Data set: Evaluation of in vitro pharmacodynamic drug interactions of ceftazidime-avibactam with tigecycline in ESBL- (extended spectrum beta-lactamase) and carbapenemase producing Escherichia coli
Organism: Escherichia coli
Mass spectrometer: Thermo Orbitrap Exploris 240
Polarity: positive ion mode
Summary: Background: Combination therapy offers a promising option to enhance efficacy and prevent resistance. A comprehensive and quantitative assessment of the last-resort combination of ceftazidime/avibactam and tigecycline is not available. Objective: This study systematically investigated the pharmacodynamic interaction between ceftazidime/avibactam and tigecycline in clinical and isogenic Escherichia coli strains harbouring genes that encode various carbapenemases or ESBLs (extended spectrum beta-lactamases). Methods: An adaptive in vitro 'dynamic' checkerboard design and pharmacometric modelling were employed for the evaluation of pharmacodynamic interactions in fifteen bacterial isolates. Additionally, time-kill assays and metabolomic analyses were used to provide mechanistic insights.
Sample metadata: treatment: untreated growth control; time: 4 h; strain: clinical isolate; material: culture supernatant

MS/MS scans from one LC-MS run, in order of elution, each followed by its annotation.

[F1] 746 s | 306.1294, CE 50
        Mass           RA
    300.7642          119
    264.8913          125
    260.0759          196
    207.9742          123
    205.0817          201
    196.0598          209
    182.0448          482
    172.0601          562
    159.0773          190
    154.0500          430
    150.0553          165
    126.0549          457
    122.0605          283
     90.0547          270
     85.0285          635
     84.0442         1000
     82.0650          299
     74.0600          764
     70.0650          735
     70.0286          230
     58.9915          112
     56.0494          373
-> C11H20N3O7+; most likely C11H19N3O7 as [M+H]+. No structure assigned.
Fragment ions: 56.0494: C3H6N+; 70.0286: C3H4NO+; 70.0650: C4H8N+; 74.0600: C3H8NO+; 82.0650: C5H8N+; 84.0442: C4H6NO+; 85.0285: C4H5O2+; 90.0547: C3H8NO2+; 122.0605: C7H8NO+; 126.0549: C6H8NO2+; 150.0553: C8H8NO2+; 154.0500: C7H8NO3+; 172.0601: C7H10NO4+; 182.0448: C8H8NO4+; 196.0598: C9H10NO4+; 205.0817: C7H13N2O5+; 260.0759: C10H14NO7+ (CH6N2 lost)

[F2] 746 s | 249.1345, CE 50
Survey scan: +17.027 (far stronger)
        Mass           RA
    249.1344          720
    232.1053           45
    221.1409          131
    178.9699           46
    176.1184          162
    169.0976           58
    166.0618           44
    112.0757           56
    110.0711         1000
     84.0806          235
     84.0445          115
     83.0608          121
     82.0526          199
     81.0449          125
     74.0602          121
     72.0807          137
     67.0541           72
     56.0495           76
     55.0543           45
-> Level 3: related to the [M+H]+ ion of Cyclo(his-pro), O=C1NC(Cc2cnc[nH]2)C(=O)N2CCCC12, with +CH2 (+14.0157 Da). 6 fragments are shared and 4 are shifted. That gives C12H16N4O2 ([M+H]+). Suggests one more CH2 (methylated form or homolog). Treat the relationship as a lead only.
Fragment ions: 56.0495: C3H6N+; 81.0449: C4H5N2+; 83.0608: C4H7N2+; 84.0806: C5H10N+; 110.0711: C5H8N3+; 166.0618: C7H8N3O2+ (C5H9N lost); 176.1184: C10H14N3+ (C2H3NO2 lost); 249.1344: C12H17N4O2+ (precursor)

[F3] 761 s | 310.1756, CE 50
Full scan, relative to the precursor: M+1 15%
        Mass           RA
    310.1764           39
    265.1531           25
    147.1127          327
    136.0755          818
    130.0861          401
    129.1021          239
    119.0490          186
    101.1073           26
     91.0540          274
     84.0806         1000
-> Ion formula C15H24N3O4+; adduct and structure open.
Fragment ions: 84.0806: C5H10N+; 91.0540: C7H7+; 119.0490: C8H7O+; 129.1021: C6H13N2O+; 130.0861: C6H12NO2+; 136.0755: C8H10NO+; 147.1127: C6H15N2O2+; 310.1764: C15H24N3O4+ (precursor)
